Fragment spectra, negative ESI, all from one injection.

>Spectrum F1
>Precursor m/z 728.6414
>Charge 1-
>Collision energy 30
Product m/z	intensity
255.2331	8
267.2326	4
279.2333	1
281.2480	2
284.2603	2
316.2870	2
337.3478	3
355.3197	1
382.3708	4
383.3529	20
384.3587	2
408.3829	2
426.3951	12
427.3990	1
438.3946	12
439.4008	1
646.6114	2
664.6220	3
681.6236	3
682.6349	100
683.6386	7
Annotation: Ion formula C43H86NO7-; adduct and structure open. Class: Sphingolipids. Eluted at 7.1 min.
Peak formulas, by exact mass: m/z 255.2331 C16H31O2-; m/z 383.3529 C24H47O3-; m/z 426.3951 C26H52NO3-; m/z 438.3946 C27H52NO3-; m/z 682.6349 C42H84NO5- loss of CH2O2

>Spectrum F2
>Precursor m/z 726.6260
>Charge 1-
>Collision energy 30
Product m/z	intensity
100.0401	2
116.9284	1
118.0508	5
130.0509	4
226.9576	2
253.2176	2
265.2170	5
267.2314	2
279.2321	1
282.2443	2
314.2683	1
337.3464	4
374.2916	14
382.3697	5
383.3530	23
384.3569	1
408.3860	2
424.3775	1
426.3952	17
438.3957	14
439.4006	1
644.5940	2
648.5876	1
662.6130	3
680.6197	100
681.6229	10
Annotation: Ion formula C43H84NO7-; adduct and structure open. Class: Sphingolipids. Eluted at 7.2 min.
Peak formulas, by exact mass: m/z 118.0508 C4H8NO3-; m/z 130.0509 C5H8NO3-; m/z 265.2170 C17H29O2-; m/z 374.2916 C20H40NO5-; m/z 382.3697 C24H48NO2-; m/z 383.3530 C24H47O3-; m/z 426.3952 C26H52NO3-; m/z 438.3957 C27H52NO3-; m/z 680.6197 C42H82NO5- loss of CH2O2

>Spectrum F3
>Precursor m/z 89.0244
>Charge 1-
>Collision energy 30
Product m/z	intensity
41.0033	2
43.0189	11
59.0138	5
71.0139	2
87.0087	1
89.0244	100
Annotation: Ion formula C3H5O3-; adduct and structure open. Eluted at 7.2 min.
Peak formulas, by exact mass: m/z 41.0033 C2HO- loss of CH4O2; m/z 43.0189 C2H3O- loss of CH2O2; m/z 59.0138 C2H3O2- loss of CH2O; m/z 71.0139 C3H3O2- loss of H2O; m/z 89.0244 C3H5O3- (precursor)

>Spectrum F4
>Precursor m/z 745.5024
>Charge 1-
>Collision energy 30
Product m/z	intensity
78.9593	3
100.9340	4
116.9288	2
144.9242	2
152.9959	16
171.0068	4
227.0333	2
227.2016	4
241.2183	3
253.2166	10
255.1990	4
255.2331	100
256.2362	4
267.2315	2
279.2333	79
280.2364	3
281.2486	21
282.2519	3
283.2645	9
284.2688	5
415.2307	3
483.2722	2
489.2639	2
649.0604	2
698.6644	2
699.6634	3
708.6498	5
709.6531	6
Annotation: PG 16:0_18:2, C40H75O10P, [M-H]-; phosphatidylglycerol (or its isomer BMP) by its class-specific fragments. Eluted at 7.2 min.
Peak formulas, by exact mass: m/z 152.9959 C3H6O5P-; m/z 171.0068 C3H8O6P-; m/z 253.2166 C16H29O2-; m/z 255.2331 C16H31O2-; m/z 279.2333 C18H31O2-; m/z 281.2486 C18H33O2-; m/z 283.2645 C18H35O2-

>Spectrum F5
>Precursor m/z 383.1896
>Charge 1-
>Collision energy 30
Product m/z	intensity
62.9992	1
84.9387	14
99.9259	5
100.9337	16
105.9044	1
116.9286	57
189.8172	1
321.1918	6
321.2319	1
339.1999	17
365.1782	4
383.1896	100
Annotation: No confident match or formula. Eluted at 7.2 min.

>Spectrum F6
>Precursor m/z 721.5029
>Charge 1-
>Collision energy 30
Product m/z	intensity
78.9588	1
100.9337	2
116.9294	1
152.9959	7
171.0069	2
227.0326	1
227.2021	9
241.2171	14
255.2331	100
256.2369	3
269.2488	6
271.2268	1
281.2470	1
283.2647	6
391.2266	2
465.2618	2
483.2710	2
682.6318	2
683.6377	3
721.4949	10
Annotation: Head-group and chain ions give phosphatidylglycerol (or its isomer BMP): PG 16:0_16:0, C38H75O10P, [M-H]-. Eluted at 7.2 min.
Peak formulas, by exact mass: m/z 152.9959 C3H6O5P-; m/z 227.2021 C14H27O2-; m/z 241.2171 C15H29O2-; m/z 255.2331 C16H31O2-; m/z 269.2488 C17H33O2-; m/z 283.2647 C18H35O2-; m/z 721.4949 C38H74O10P- (precursor)

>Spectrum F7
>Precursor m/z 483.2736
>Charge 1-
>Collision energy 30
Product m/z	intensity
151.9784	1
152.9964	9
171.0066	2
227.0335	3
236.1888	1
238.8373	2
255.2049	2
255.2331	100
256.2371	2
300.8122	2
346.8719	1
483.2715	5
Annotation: lysophosphatidylglycerol; LPG 16:0; C22H45O9P; [M-H]-. Branching and the place of the chain on the backbone are not determined. Eluted at 7.2 min.
Peak formulas, by exact mass: m/z 152.9964 C3H6O5P-; m/z 255.2331 C16H31O2-; m/z 483.2715 C22H44O9P- (precursor)

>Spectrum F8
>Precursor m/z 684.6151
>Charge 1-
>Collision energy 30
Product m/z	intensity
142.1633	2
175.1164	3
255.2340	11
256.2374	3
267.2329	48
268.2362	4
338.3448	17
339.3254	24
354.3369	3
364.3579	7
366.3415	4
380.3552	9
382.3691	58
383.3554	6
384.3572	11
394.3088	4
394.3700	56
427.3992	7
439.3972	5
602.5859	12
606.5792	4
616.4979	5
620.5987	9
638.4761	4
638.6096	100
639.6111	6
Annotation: Ion formula C41H82NO6-; adduct and structure open. Eluted at 7.2 min.
Peak formulas, by exact mass: m/z 255.2340 C16H31O2-; m/z 267.2329 C17H31O2-; m/z 364.3579 C24H46NO-; m/z 382.3691 C24H48NO2-; m/z 394.3700 C25H48NO2-; m/z 620.5987 C40H78NO3- loss of CH2O2 + H2O; m/z 638.6096 C40H80NO4- loss of CH2O2

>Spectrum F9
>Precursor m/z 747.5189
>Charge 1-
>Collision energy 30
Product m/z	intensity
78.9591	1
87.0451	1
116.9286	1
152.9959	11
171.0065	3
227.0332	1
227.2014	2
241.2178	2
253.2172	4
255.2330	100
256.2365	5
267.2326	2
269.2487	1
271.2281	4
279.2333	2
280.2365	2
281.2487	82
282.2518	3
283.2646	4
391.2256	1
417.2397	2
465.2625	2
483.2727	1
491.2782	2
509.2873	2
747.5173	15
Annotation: PG 16:0_18:1, C40H77O10P, [M-H]-; phosphatidylglycerol (or its isomer BMP) by its class-specific fragments. Double-bond positions are not determined. Eluted at 7.2 min.
Peak formulas, by exact mass: m/z 152.9959 C3H6O5P-; m/z 255.2330 C16H31O2-; m/z 271.2281 C16H31O3-; m/z 281.2487 C18H33O2-; m/z 283.2646 C18H35O2-; m/z 747.5173 C40H76O10P- (precursor)

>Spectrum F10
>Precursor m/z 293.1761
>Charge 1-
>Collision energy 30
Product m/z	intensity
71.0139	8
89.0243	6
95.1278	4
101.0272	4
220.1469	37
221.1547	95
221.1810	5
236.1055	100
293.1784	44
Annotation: Ion formula C17H25O4-; adduct and structure open. Eluted at 7.2 min.
Peak formulas, by exact mass: m/z 71.0139 C3H3O2-; m/z 89.0243 C3H5O3-; m/z 220.1469 C14H20O2-•; m/z 221.1547 C14H21O2- loss of C3H4O2; m/z 236.1055 C13H16O4-•; m/z 293.1784 C17H25O4- (precursor)

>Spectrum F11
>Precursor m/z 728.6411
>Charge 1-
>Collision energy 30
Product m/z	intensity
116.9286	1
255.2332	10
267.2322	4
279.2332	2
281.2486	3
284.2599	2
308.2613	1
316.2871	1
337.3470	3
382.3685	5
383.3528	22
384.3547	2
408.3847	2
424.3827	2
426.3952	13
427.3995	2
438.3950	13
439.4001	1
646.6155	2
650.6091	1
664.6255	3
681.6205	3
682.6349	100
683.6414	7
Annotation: Ion formula C43H86NO7-; adduct and structure open. Class: Sphingolipids. Eluted at 7.2 min.
Peak formulas, by exact mass: m/z 255.2332 C16H31O2-; m/z 382.3685 C24H48NO2-; m/z 383.3528 C24H47O3-; m/z 426.3952 C26H52NO3-; m/z 438.3950 C27H52NO3-; m/z 682.6349 C42H84NO5- loss of CH2O2

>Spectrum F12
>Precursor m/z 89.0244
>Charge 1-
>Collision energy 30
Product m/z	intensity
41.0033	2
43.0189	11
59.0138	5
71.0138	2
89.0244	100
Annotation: Ion formula C3H5O3-; adduct and structure open. May be an in-source fragment. Eluted at 7.2 min.
Peak formulas, by exact mass: m/z 41.0033 C2HO- loss of CH4O2; m/z 43.0189 C2H3O- loss of CH2O2; m/z 59.0138 C2H3O2- loss of CH2O; m/z 71.0138 C3H3O2- loss of H2O; m/z 89.0244 C3H5O3- (precursor)

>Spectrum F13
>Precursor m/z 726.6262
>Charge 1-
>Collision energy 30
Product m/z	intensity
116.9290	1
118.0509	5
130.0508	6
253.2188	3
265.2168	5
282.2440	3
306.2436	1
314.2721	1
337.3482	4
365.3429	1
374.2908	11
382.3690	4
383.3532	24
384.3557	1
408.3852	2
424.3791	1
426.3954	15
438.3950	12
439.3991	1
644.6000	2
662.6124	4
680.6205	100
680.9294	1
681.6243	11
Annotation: Ion formula C43H84NO7-; adduct and structure open. Class: Sphingolipids. Eluted at 7.2 min.
Peak formulas, by exact mass: m/z 118.0509 C4H8NO3-; m/z 130.0508 C5H8NO3-; m/z 265.2168 C17H29O2-; m/z 337.3482 C23H45O-; m/z 374.2908 C20H40NO5-; m/z 382.3690 C24H48NO2-; m/z 383.3532 C24H47O3-; m/z 426.3954 C26H52NO3-; m/z 438.3950 C27H52NO3-; m/z 680.6205 C42H82NO5- loss of CH2O2

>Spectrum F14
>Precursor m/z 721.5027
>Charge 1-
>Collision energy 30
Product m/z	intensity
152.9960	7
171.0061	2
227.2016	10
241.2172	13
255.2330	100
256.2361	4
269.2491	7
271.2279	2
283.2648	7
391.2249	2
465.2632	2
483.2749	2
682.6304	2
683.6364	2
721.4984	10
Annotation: Head-group and chain ions give phosphatidylglycerol (or its isomer BMP): PG 16:0_16:0, C38H75O10P, [M-H]-. Eluted at 7.3 min.
Peak formulas, by exact mass: m/z 152.9960 C3H6O5P-; m/z 227.2016 C14H27O2-; m/z 241.2172 C15H29O2-; m/z 255.2330 C16H31O2-; m/z 269.2491 C17H33O2-; m/z 283.2648 C18H35O2-; m/z 721.4984 C38H74O10P- (precursor)

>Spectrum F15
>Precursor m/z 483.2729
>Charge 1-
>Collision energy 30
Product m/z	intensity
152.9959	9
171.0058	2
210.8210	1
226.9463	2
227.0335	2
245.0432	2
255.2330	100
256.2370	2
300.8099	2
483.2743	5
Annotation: LPG 16:0, C22H45O9P, [M-H]-; lysophosphatidylglycerol by its class-specific fragments. The spectrum gives chain length, not branching or attachment site. Eluted at 7.3 min.
Peak formulas, by exact mass: m/z 152.9959 C3H6O5P-; m/z 255.2330 C16H31O2-; m/z 483.2743 C22H44O9P- (precursor)

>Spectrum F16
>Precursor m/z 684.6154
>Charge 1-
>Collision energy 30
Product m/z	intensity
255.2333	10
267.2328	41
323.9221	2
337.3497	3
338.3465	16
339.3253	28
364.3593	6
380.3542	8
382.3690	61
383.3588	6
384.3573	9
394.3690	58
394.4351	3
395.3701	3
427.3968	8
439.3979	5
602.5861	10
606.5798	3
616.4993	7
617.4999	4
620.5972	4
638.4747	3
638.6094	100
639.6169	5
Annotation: Ion formula C41H82NO6-; adduct and structure open. Class: Sphingolipids. Eluted at 7.3 min.
Peak formulas, by exact mass: m/z 255.2333 C16H31O2-; m/z 267.2328 C17H31O2-; m/z 364.3593 C24H46NO-; m/z 380.3542 C24H46NO2-; m/z 382.3690 C24H48NO2-; m/z 394.3690 C25H48NO2-; m/z 638.6094 C40H80NO4- loss of CH2O2

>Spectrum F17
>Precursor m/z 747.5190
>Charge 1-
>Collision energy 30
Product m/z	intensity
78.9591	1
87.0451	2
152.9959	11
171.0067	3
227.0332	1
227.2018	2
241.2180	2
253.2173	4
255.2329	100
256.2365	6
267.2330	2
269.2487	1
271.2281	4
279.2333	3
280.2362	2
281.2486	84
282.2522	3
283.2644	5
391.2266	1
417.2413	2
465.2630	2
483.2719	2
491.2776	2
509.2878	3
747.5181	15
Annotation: Lipid: PG 16:0_18:1 (C40H77O10P, [M-H]-). Eluted at 7.3 min.
Peak formulas, by exact mass: m/z 152.9959 C3H6O5P-; m/z 253.2173 C16H29O2-; m/z 255.2329 C16H31O2-; m/z 271.2281 C16H31O3-; m/z 281.2486 C18H33O2-; m/z 283.2644 C18H35O2-; m/z 747.5181 C40H76O10P- (precursor)

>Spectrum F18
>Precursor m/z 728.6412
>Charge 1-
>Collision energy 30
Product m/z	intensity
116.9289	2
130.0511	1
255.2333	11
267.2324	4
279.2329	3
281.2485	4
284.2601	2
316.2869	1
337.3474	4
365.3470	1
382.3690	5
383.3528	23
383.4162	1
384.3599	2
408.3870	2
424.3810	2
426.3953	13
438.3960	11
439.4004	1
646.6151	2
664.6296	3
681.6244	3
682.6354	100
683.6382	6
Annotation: Ion formula C43H86NO7-; adduct and structure open. Class: Sphingolipids. Eluted at 7.3 min.
Peak formulas, by exact mass: m/z 255.2333 C16H31O2-; m/z 267.2324 C17H31O2-; m/z 337.3474 C23H45O-; m/z 382.3690 C24H48NO2-; m/z 383.3528 C24H47O3-; m/z 426.3953 C26H52NO3-; m/z 438.3960 C27H52NO3-; m/z 682.6354 C42H84NO5- loss of CH2O2

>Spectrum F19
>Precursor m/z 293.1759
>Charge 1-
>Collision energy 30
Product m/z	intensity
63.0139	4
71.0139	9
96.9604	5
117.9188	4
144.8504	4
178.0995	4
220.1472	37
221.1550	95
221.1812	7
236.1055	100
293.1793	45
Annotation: C17H25O4-; most likely C17H26O4 as [M-H]-. No structure assigned. Eluted at 7.3 min.
Chance of each structure for C17H26O4 [M-H]-: CC(C)(C)C1=CC(O)(CCC(=O)O)C=C(C(C)(C)C)C1=O (0.32); CCOC(=O)C1=CC(O)(C(C)(C)C)C(=O)C(C(C)(C)C)=C1 (0.04); (3,5-ditert-butyl-4-hydroxyphenyl) 3-hydroxypropanoate, CC(C)(C)c1cc(OC(=O)CCO)cc(C(C)(C)C)c1O (0.04); not listed (0.60)
Peak formulas, by exact mass: m/z 71.0139 C3H3O2-; m/z 220.1472 C14H20O2-•; m/z 221.1550 C14H21O2- loss of C3H4O2; m/z 236.1055 C13H16O4-•; m/z 293.1793 C17H25O4- (precursor)

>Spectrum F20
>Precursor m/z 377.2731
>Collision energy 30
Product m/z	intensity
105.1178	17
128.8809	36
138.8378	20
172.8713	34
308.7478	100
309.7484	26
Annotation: Unknown. Eluted at 7.3 min.

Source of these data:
Sample origin: Lacticaseibacillus casei
Mass spectrometer: Thermo Orbitrap Exploris 120
Method: negative ion mode, reversed phase
Dose: 1.5 mM
Medium: MRS
Material: bacterial cells
Treatment: hydrogen peroxide oxidative stress
Genotype: evolved strain
Time: 2 hours
Dataset: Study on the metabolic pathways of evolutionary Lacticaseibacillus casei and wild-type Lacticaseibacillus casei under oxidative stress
